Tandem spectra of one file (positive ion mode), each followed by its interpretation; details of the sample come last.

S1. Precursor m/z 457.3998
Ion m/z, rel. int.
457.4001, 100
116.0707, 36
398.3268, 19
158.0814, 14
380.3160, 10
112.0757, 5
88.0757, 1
The ion is C26H53N2O4+. (p = 0.99). RT = 5.2 min.
Peak formulas, by exact mass: 112.0757 = C6H10NO+ | 116.0707 = C5H10NO2+ | 158.0814 = C7H12NO3+ | 380.3160 = C23H42NO3+ loss of C3H11NO | 398.3268 = C23H44NO4+ loss of C3H9N | 457.4001 = C26H53N2O4+ (precursor)

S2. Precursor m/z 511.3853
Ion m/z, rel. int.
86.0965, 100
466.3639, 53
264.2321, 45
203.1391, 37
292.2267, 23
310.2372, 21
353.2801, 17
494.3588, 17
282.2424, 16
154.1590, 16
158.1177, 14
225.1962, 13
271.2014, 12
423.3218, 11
The ion is C27H51N4O5+. (p = 0.99). RT = 5.3 min.
Peak formulas, by exact mass: 86.0965 = C5H12N+ | 154.1590 = C10H20N+ | 158.1177 = C8H16NO2+ | 203.1391 = C9H19N2O3+ | 225.1962 = C13H25N2O+ | 264.2321 = C17H30NO+ | 271.2014 = C14H27N2O3+ | 282.2424 = C17H32NO2+ | 292.2267 = C18H30NO2+ | 310.2372 = C18H32NO3+ | 353.2801 = C20H37N2O3+ | 423.3218 = C24H43N2O4+ loss of C3H8N2O | 466.3639 = C26H48N3O4+ loss of CH3NO | 494.3588 = C27H48N3O5+ loss of NH3

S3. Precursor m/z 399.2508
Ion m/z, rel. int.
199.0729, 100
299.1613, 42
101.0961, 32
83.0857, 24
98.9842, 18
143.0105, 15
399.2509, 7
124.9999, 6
[M+H]+ of Tri(butoxyethyl)phosphate (C18H39O7P); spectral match. CCCCOCCOP(=O)(OCCOCCCC)OCCOCCCC. RT = 5.3 min.
Peak formulas, by exact mass: 83.0857 = C6H11+ | 98.9842 = H4O4P+ | 101.0961 = C6H13O+ from *CCOCCCC | 124.9999 = C2H6O4P+ | 143.0105 = C2H8O5P+ | 199.0729 = C6H16O5P+ | 299.1613 = C12H28O6P+ from *OP(=O)(OCCOCCCC)OCCOCCCC | 399.2509 = C18H40O7P+ (precursor)

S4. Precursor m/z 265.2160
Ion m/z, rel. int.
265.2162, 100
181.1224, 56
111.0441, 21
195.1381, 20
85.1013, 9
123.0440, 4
The ion is C17H29O2+. (p = 1.00). RT = 5.3 min.
Peak formulas, by exact mass: 85.1013 = C6H13+ | 111.0441 = C6H7O2+ | 123.0440 = C7H7O2+ | 181.1224 = C11H17O2+ loss of C6H12 | 195.1381 = C12H19O2+ loss of C5H10 | 265.2162 = C17H29O2+ (precursor)

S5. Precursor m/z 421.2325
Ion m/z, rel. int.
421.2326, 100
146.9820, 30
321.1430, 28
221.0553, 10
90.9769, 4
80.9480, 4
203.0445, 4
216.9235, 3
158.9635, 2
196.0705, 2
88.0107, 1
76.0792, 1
Ion C18H39NaO7P+, likely [M+Na]+ of C18H39O7P; structure open. (p = 0.98). RT = 5.3 min.
Peak formulas, by exact mass: 146.9820 = C2H5NaO4P+ | 203.0445 = C6H13NaO4P+ | 221.0553 = C6H15NaO5P+ | 321.1430 = C12H27NaO6P+ | 421.2326 = C18H39NaO7P+ (precursor)
Structure candidates for C18H39O7P [M+Na]+, most likely first: 17% Tri(butoxyethyl)phosphate, CCCCOCCOP(=O)(OCCOCCCC)OCCOCCCC | 83% other

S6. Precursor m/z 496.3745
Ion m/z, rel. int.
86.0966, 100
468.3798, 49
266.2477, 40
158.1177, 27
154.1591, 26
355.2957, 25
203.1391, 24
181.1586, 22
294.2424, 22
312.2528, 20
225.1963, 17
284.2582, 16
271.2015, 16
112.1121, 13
Ion C27H50N3O5+, likely [M+H]+ of C27H49N3O5; structure open. Likely class: Peptidomimetics. (p = 1.00). RT = 5.3 min.
Peak formulas, by exact mass: 86.0966 = C5H12N+ | 112.1121 = C7H14N+ | 154.1591 = C10H20N+ | 158.1177 = C8H16NO2+ | 181.1586 = C12H21O+ | 203.1391 = C9H19N2O3+ | 225.1963 = C13H25N2O+ | 266.2477 = C17H32NO+ | 271.2015 = C14H27N2O3+ | 284.2582 = C17H34NO2+ | 294.2424 = C18H32NO2+ | 312.2528 = C18H34NO3+ | 355.2957 = C20H39N2O3+ | 468.3798 = C26H50N3O4+ loss of CO
Structure candidates for C27H49N3O5 [M+H]+, most likely first: 14% CCCCCCCCCC1CC(=O)NC(CC(C)C)C(=O)NC(CC(C)C)C(=O)NC(C)C(=O)O1 (in silico) | 3% CCCCCCCCCC1CC(=O)NC(CC(C)C)C(=O)NC(C)C(=O)NC(CC(C)C)C(=O)O1 (in silico) | 83% other

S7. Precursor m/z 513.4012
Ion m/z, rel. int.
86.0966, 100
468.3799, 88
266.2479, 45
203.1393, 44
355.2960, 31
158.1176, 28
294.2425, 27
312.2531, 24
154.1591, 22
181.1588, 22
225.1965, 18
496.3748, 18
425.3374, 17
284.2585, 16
Ion C27H53N4O5+, likely [M+NH4]+ of C27H49N3O5; structure open. (p = 0.99). RT = 5.3 min.
Peak formulas, by exact mass: 86.0966 = C5H12N+ | 154.1591 = C10H20N+ | 158.1176 = C8H16NO2+ | 181.1588 = C12H21O+ | 203.1393 = C9H19N2O3+ | 225.1965 = C13H25N2O+ | 266.2479 = C17H32NO+ | 284.2585 = C17H34NO2+ | 294.2425 = C18H32NO2+ | 312.2531 = C18H34NO3+ | 355.2960 = C20H39N2O3+ | 425.3374 = C24H45N2O4+ loss of C3H8N2O | 468.3799 = C26H50N3O4+ loss of CH3NO | 496.3748 = C27H50N3O5+ loss of NH3

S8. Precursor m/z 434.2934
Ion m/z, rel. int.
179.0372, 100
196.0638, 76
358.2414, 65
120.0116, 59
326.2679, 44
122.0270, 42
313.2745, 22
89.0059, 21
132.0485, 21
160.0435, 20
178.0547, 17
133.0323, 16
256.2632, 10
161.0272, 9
Ion C22H44NO5S+, likely [M+H]+ of C22H43NO5S; structure open. (p = 0.98). RT = 5.3 min.
Peak formulas, by exact mass: 89.0059 = C3H5OS+ | 120.0116 = C3H6NO2S+ | 122.0270 = C3H8NO2S+ | 132.0485 = C5H10NOS+ | 133.0323 = C5H9O2S+ | 160.0435 = C6H10NO2S+ | 161.0272 = C6H9O3S+ | 179.0372 = C6H11O4S+ | 196.0638 = C6H14NO4S+ | 256.2632 = C16H34NO+ | 313.2745 = C19H37O3+ | 326.2679 = C19H36NO3+ | 358.2414 = C19H36NO3S+ loss of C3H8O2
Structure candidates for C22H43NO5S [M+H]+, most likely first: 50% CCCCCCCCCCCCCCCC(=O)NC(CSCC(O)CO)C(=O)O | 9% CCCCCCCCCCCCCCCC(=O)NC(CSC(CO)CO)C(=O)O | 41% other

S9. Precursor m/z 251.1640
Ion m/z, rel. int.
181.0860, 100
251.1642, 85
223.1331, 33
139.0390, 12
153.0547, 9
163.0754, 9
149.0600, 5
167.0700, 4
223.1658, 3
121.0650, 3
The ion is C15H23O3+. (p = 0.99). RT = 5.3 min.
Peak formulas, by exact mass: 139.0390 = C7H7O3+ | 149.0600 = C9H9O2+ | 153.0547 = C8H9O3+ loss of C7H14 | 163.0754 = C10H11O2+ loss of C5H12O | 167.0700 = C9H11O3+ loss of C6H12 | 181.0860 = C10H13O3+ loss of C5H10 | 223.1331 = C13H19O3+ loss of C2H4 | 251.1642 = C15H23O3+ (precursor)

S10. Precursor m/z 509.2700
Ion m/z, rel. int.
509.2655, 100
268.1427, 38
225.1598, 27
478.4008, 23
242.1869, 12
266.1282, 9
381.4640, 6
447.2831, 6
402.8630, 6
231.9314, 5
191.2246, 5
Not annotated. RT = 5.4 min

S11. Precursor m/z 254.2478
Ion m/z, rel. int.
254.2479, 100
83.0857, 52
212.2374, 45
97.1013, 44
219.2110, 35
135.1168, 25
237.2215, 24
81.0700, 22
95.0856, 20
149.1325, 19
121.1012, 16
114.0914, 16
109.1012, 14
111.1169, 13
The ion is C16H32NO+. (p = 0.99). RT = 5.4 min.
Peak formulas, by exact mass: 81.0700 = C6H9+ | 83.0857 = C6H11+ | 95.0856 = C7H11+ | 97.1013 = C7H13+ | 109.1012 = C8H13+ | 111.1169 = C8H15+ | 114.0914 = C6H12NO+ | 121.1012 = C9H13+ | 135.1168 = C10H15+ | 212.2374 = C14H30N+ loss of C2H2O | 219.2110 = C16H27+ loss of H2O + NH3 | 237.2215 = C16H29O+ loss of NH3 | 254.2479 = C16H32NO+ (precursor)

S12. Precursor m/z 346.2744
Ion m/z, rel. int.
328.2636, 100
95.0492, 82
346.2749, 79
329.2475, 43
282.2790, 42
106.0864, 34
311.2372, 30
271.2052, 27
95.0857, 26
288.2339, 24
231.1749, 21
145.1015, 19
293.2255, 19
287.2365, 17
The ion is C22H36NO2+. (p = 0.99). RT = 5.5 min.
Peak formulas, by exact mass: 95.0492 = C6H7O+ | 95.0857 = C7H11+ | 106.0864 = C4H12NO2+ | 145.1015 = C11H13+ | 231.1749 = C16H23O+ | 271.2052 = C19H27O+ loss of C3H9NO | 287.2365 = C20H31O+ loss of C2H5NO | 293.2255 = C22H29+ loss of 2 H2O + NH3 | 311.2372 = C22H31O+ loss of H2O + NH3 | 328.2636 = C22H34NO+ loss of H2O | 329.2475 = C22H33O2+ loss of NH3 | 346.2749 = C22H36NO2+ (precursor)

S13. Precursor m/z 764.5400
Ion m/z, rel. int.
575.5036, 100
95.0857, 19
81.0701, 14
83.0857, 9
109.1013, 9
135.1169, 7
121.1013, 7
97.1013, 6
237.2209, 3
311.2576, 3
[M+NH4]+ of PG 34:2, C40H75O10P (rule-based lipid annotation). RT = 5.5 min.
Peak formulas, by exact mass: 81.0701 = C6H9+ | 83.0857 = C6H11+ | 95.0857 = C7H11+ | 97.1013 = C7H13+ | 109.1013 = C8H13+ | 121.1013 = C9H13+ | 135.1169 = C10H15+ | 575.5036 = C37H67O4+

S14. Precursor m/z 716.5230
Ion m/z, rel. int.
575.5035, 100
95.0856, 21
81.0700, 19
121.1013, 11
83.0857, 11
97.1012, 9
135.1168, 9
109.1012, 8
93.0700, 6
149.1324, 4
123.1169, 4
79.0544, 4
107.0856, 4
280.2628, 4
Lipid: PE 34:2 (C39H74NO8P, [M+H]+). Sum composition; the individual chains are not resolved. RT = 5.5 min.
Peak formulas, by exact mass: 79.0544 = C6H7+ | 81.0700 = C6H9+ | 83.0857 = C6H11+ | 93.0700 = C7H9+ | 95.0856 = C7H11+ | 97.1012 = C7H13+ | 107.0856 = C8H11+ | 109.1012 = C8H13+ | 121.1013 = C9H13+ | 123.1169 = C9H15+ | 135.1168 = C10H15+ | 149.1324 = C11H17+ | 575.5035 = C37H67O4+

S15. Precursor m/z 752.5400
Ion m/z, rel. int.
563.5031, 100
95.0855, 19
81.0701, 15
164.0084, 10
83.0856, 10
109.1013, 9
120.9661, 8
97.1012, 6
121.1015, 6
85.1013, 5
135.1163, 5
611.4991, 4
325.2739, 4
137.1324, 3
Lipid: PG 33:1 (C39H75O10P, [M+NH4]+). RT = 5.5 min.
Peak formulas, by exact mass: 81.0701 = C6H9+ | 83.0856 = C6H11+ | 85.1013 = C6H13+ | 95.0855 = C7H11+ | 97.1012 = C7H13+ | 109.1013 = C8H13+ | 121.1015 = C9H13+ | 135.1163 = C10H15+ | 325.2739 = C20H37O3+ | 563.5031 = C36H67O4+ | 611.4991 = C33H72O7P+

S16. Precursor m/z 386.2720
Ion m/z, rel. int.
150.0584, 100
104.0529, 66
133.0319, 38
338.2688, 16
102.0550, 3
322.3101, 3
[M+H]+ of FA 16:1 amide of methionine, C21H39NO3S; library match, given at the level the spectrum supports. RT = 5.5 min.
Peak formulas, by exact mass: 104.0529 = C4H10NS+ | 133.0319 = C5H9O2S+ | 150.0584 = C5H12NO2S+ | 338.2688 = C20H36NO3+ loss of CH4S

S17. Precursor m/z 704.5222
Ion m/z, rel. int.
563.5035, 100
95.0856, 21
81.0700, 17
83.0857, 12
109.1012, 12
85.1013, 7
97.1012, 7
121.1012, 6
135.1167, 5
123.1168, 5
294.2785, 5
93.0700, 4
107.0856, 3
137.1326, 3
Level 3: PE 33:1 | C38H74NO8P | [M+H]+. RT = 5.6 min.
Peak formulas, by exact mass: 81.0700 = C6H9+ | 83.0857 = C6H11+ | 85.1013 = C6H13+ | 93.0700 = C7H9+ | 95.0856 = C7H11+ | 97.1012 = C7H13+ | 109.1012 = C8H13+ | 121.1012 = C9H13+ | 123.1168 = C9H15+ | 135.1167 = C10H15+ | 294.2785 = C19H36NO+ | 563.5035 = C36H67O4+

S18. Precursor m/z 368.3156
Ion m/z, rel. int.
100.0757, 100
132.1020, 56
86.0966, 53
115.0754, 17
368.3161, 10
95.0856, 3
Level 3: related to the [M+H-H2O]+ ion of 3-hydroxytetradecanoyl leucine, CCCCCCCCCCCC(O)CC(=O)NC(CC(C)C)C(=O)O, with +C2H4 (+28.0313 Da). Ion formula C22H42NO3+. Reads as C2H4 more (chain two carbons longer, or two methyls). The scaffold is a hypothesis. RT = 5.6 min.
Peak formulas, by exact mass: 86.0966 = C5H12N+ | 95.0856 = C7H11+ | 100.0757 = C5H10NO+ | 115.0754 = C6H11O2+ | 132.1020 = C6H14NO2+ | 368.3161 = C22H42NO3+ (precursor)

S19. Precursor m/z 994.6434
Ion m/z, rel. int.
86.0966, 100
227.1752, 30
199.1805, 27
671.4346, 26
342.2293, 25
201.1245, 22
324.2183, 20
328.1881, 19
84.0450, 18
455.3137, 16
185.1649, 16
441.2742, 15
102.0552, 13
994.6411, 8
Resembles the [M+H]+ spectrum of Surfactin A (CC(C)CCCCCCCC1CC(=O)NC(CCC(=O)O)C(=O)NC(CC(C)C)C(=O)NC(CC(C)C)C(=O)NC(C(C)C)C(=O)NC(CC(=O)O)C(=O)NC(CC(C)C)C(=O)NC(CC(C)C)C(=O)O1, m/z 1008.6591); the precursor differs by -CH2. Ion C50H88N7O13+, neutral C50H87N7O13. Probably one CH2 fewer (demethylated form or lower homolog); the site is not known. The scaffold is a hypothesis. RT = 5.6 min.
Peak formulas, by exact mass: 84.0450 = C4H6NO+ | 86.0966 = C5H12N+ | 102.0552 = C4H8NO2+ | 185.1649 = C10H21N2O+ | 199.1805 = C11H23N2O+ | 227.1752 = C12H23N2O2+ | 342.2293 = C19H28N5O+ | 441.2742 = C26H37N2O4+ | 994.6411 = C50H88N7O13+ (precursor)

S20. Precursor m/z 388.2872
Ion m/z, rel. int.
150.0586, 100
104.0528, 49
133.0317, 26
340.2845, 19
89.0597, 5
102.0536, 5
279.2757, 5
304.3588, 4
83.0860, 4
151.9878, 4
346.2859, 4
Putatively Met-C16:0 (C21H41NO3S, [M+H]+): CCCCCCCCCCCCCCCC(=O)NC(CCSC)C(=O)O Chain isomers are possible. RT = 5.7 min.
Peak formulas, by exact mass: 83.0860 = C6H11+ | 104.0528 = C4H10NS+ | 133.0317 = C5H9O2S+ | 150.0586 = C5H12NO2S+ | 340.2845 = C20H38NO3+ loss of CH4S

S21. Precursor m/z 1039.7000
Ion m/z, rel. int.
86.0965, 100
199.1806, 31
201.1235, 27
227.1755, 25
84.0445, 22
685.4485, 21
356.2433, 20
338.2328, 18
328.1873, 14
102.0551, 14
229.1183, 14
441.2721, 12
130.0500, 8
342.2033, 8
[M+NH4]+ of C52H91N7O13: Surfactin B, CC(C)CCCCCCCCC1CC(=O)NC(CCC(=O)O)C(=O)NC(CC(C)C)C(=O)NC(CC(C)C)C(=O)NC(C(C)C)C(=O)NC(CC(=O)O)C(=O)NC(CC(C)C)C(=O)NC(CC(C)C)C(=O)O1, or an isomer much like it. Likely class: Peptidomimetics. (p = 0.98). RT = 5.7 min.
Peak formulas, by exact mass: 84.0445 = C4H6NO+ | 86.0965 = C5H12N+ | 102.0551 = C4H8NO2+ | 130.0500 = C5H8NO3+ | 199.1806 = C11H23N2O+ | 201.1235 = C9H17N2O3+ | 227.1755 = C12H23N2O2+ | 229.1183 = C10H17N2O4+
Structure candidates for C52H91N7O13 [M+NH4]+, most likely first: 17% Surfactin B, CC(C)CCCCCCCCC1CC(=O)NC(CCC(=O)O)C(=O)NC(CC(C)C)C(=O)NC(CC(C)C)C(=O)NC(C(C)C)C(=O)NC(CC(=O)O)C(=O)NC(CC(C)C)C(=O)NC(CC(C)C)C(=O)O1 | 9% Surfactin, CCCCCCCCCCCC1CC(=O)NC(CCC(=O)O)C(=O)NC(CC(C)C)C(=O)NC(CC(C)C)C(=O)NC(C(C)C)C(=O)NC(CC(=O)O)C(=O)NC(CC(C)C)C(=O)NC(CC(C)C)C(=O)O1 | 6% CCC(C)C1NC(=O)C(CC(C)C)NC(=O)C(CC(=O)O)NC(=O)C(C(C)C)NC(=O)C(CC(C)C)NC(=O)C(CC(C)C)NC(=O)C(CCC(=O)O)NC(=O)CC(CCCCCCCCC(C)C)OC1=O | 4% CCC(C)CCCCCCCC1CC(=O)NC(CCC(=O)O)C(=O)NC(CC(C)C)C(=O)NC(CC(C)C)C(=O)NC(C(C)C)C(=O)NC(CC(=O)O)C(=O)NC(CC(C)C)C(=O)NC(CC(C)C)C(=O)O1 | 64% other

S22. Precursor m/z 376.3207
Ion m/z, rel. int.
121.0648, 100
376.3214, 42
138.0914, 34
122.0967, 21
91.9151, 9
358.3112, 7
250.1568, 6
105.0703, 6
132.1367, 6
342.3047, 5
C24H41NO2, [M+H]+, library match (level 2). SMILES CCCCCCCCCCCCCCCC(=O)NCCc1ccc(O)cc1 The spectrum does not place double bonds or branches. RT = 5.7 min.
Peak formulas, by exact mass: 105.0703 = C8H9+ | 121.0648 = C8H9O+ | 122.0967 = C8H12N+ | 138.0914 = C8H12NO+ | 358.3112 = C24H40NO+ loss of H2O | 376.3214 = C24H42NO2+ (precursor)

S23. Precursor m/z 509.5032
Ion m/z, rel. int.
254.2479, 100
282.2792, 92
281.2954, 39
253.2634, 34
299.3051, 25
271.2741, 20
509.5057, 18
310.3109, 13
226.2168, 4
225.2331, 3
Ion C32H65N2O2+, likely [M+H]+ of C32H64N2O2; structure open. (p = 0.93). RT = 5.7 min.
Peak formulas, by exact mass: 226.2168 = C14H28NO+ | 253.2634 = C16H33N2+ | 254.2479 = C16H32NO+ | 271.2741 = C16H35N2O+ | 281.2954 = C18H37N2+ | 282.2792 = C18H36NO+ | 299.3051 = C18H39N2O+ | 310.3109 = C20H40NO+ | 509.5057 = C32H65N2O2+ (precursor)
Structure candidates for C32H64N2O2 [M+H]+, most likely first: 50% N-[2-(tetradecanoylamino)ethyl]hexadecanamide, CCCCCCCCCCCCCCCC(=O)NCCNC(=O)CCCCCCCCCCCCC | 50% other

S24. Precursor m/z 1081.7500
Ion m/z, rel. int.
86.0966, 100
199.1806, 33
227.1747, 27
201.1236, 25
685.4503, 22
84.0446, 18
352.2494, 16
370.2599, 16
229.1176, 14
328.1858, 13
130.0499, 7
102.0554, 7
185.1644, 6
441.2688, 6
Ion C55H101N8O13+, likely [M+NH4]+ of C55H97N7O13; structure open. (p = 0.94). RT = 5.8 min.
Peak formulas, by exact mass: 84.0446 = C4H6NO+ | 86.0966 = C5H12N+ | 102.0554 = C4H8NO2+ | 130.0499 = C5H8NO3+ | 185.1644 = C10H21N2O+ | 199.1806 = C11H23N2O+ | 201.1236 = C9H17N2O3+ | 227.1747 = C12H23N2O2+ | 229.1176 = C10H17N2O4+

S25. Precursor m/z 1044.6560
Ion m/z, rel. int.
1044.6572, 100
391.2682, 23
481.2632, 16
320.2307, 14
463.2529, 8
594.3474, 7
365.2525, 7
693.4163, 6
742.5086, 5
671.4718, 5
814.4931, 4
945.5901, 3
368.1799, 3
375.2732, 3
C52H91N7O13, [M+Na]+: Surfactin B or an isomer (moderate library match). CC(C)CCCCCCCCC1CC(=O)NC(CCC(=O)O)C(=O)NC(CC(C)C)C(=O)NC(CC(C)C)C(=O)NC(C(C)C)C(=O)NC(CC(=O)O)C(=O)NC(CC(C)C)C(=O)NC(CC(C)C)C(=O)O1 The spectrum does not place double bonds or branches. RT = 5.8 min

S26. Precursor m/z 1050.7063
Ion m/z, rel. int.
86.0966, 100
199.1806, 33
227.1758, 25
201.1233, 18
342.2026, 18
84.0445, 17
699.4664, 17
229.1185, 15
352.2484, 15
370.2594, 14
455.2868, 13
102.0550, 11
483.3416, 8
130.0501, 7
Ion C54H96N7O13+, likely [M+H]+ of C54H95N7O13; structure open. Likely class: Peptidomimetics. (p = 0.98). RT = 5.8 min.
Peak formulas, by exact mass: 84.0445 = C4H6NO+ | 86.0966 = C5H12N+ | 102.0550 = C4H8NO2+ | 130.0501 = C5H8NO3+ | 199.1806 = C11H23N2O+ | 201.1233 = C9H17N2O3+ | 227.1758 = C12H23N2O2+ | 229.1185 = C10H17N2O4+
Structure candidates for C54H95N7O13 [M+H]+, most likely first: 19% CC(C)CCCCCCCCCC1CC(=O)NC(CCC(=O)O)C(=O)NC(CC(C)C)C(=O)NC(CC(C)C)C(=O)NC(CC(C)C)C(=O)NC(CC(=O)O)C(=O)NC(CC(C)C)C(=O)NC(CC(C)C)C(=O)O1 (in silico) | 3% [Ile4,7]Surfactin, CCCCCCCCCCCCC1CC(=O)NC(CCC(=O)O)C(=O)NC(CC(C)C)C(=O)NC(CC(C)C)C(=O)NC(C(C)CC)C(=O)NC(CC(=O)O)C(=O)NC(CC(C)C)C(=O)NC(C(C)CC)C(=O)O1 | 78% other

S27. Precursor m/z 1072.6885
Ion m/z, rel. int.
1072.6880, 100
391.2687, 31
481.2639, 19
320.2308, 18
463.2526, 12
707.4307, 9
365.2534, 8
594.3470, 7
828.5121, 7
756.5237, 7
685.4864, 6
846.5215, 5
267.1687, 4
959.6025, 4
[M+Na]+ of C54H95N7O13: Surfactin D, CC(C)CCCCCCCCCCC1CC(=O)NC(CCC(=O)O)C(=O)NC(CC(C)C)C(=O)NC(CC(C)C)C(=O)NC(C(C)C)C(=O)NC(CC(=O)O)C(=O)NC(CC(C)C)C(=O)NC(CC(C)C)C(=O)O1, or an isomer much like it. (p = 0.93). RT = 5.8 min.
Peak formulas, by exact mass: 267.1687 = C12H24N2NaO3+ | 320.2308 = C16H31N3NaO2+ | 959.6025 = C48H84N6NaO12+ | 1072.6880 = C54H95N7NaO13+ (precursor)
Structure candidates for C54H95N7O13 [M+Na]+, most likely first: 35% Surfactin D, CC(C)CCCCCCCCCCC1CC(=O)NC(CCC(=O)O)C(=O)NC(CC(C)C)C(=O)NC(CC(C)C)C(=O)NC(C(C)C)C(=O)NC(CC(=O)O)C(=O)NC(CC(C)C)C(=O)NC(CC(C)C)C(=O)O1 | 9% CCC(C)CCCCCCCCC1CC(=O)NC(CCC(=O)OC)C(=O)NC(CC(C)C)C(=O)NC(CC(C)C)C(=O)NC(C(C)C)C(=O)NC(CC(=O)O)C(=O)NC(CC(C)C)C(=O)NC(CC(C)C)C(=O)O1 | 7% CCCC1NC(=O)C(CCC(=O)O)NC(=O)CC(CCCCCCCCCCCC(C)C)OC(=O)C(C(C)C)NC(=O)C(CC(C)C)NC(=O)C(CC(=O)O)NC(=O)C(CC(C)C)NC(=O)C(CC(C)C)NC1=O | 4% CCC(C)C1NC(=O)C(CC(C)C)NC(=O)C(CC(=O)O)NC(=O)C(C(C)C)NC(=O)C(CC(C)C)NC(=O)C(CC(C)C)NC(=O)C(CCC(=O)O)NC(=O)CC(CCCCCCCCCCC(C)C)OC1=O (in silico) | 4% CCC(C)CCCCCCCCC1CC(=O)NC(CCC(=O)OC)C(=O)NC(CC(C)C)C(=O)NC(CC(C)C)C(=O)NC(C(C)C)C(=O)NC(CC(=O)O)C(=O)NC(CC(C)C)C(=O)NC(C(C)CC)C(=O)O1 | 41% other

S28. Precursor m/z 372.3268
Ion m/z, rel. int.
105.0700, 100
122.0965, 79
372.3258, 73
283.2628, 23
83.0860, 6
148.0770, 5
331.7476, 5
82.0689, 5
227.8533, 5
Ion C25H42NO+, likely [M+H]+ of C25H41NO; structure open. (p = 0.93). RT = 5.9 min.
Peak formulas, by exact mass: 83.0860 = C6H11+ | 105.0700 = C8H9+ | 122.0965 = C8H12N+ | 372.3258 = C25H42NO+ (precursor)

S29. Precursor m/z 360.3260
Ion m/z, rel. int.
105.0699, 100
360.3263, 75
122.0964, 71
Ion C24H42NO+, likely [M+H]+ of C24H41NO; structure open. (p = 1.00). RT = 5.9 min.
Peak formulas, by exact mass: 105.0699 = C8H9+ | 122.0964 = C8H12N+ | 360.3263 = C24H42NO+ (precursor)
Structure candidates for C24H41NO [M+H]+, most likely first: 30% C16 0 N-Acyl 2-phenylethylamine, CCCCCCCCCCCCCCCC(=O)NCCc1ccccc1 | 70% other

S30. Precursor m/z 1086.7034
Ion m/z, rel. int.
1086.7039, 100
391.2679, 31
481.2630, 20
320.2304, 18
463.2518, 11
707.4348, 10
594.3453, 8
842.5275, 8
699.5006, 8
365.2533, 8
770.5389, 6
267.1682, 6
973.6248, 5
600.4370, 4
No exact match. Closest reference: Surfactin B, CC(C)CCCCCCCCC1CC(=O)NC(CCC(=O)O)C(=O)NC(CC(C)C)C(=O)NC(CC(C)C)C(=O)NC(C(C)C)C(=O)NC(CC(=O)O)C(=O)NC(CC(C)C)C(=O)NC(CC(C)C)C(=O)O1 ([M+Na]+ 1044.6567), shifted by +42.0470 (+C3H6). Likely C55H97N7O13, observed as [M+Na]+. Reads as C3H6 more (longer chain). RT = 5.9 min.
Peak formulas, by exact mass: 267.1682 = C12H24N2NaO3+ | 1086.7039 = C55H97N7NaO13+ (precursor)

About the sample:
The study covers: Pseudomonas, Bacillus
Instrument: Q Exactive
Run details: medium: LB agar; time: 96 h
Study: Pseud Bac timecourse 2
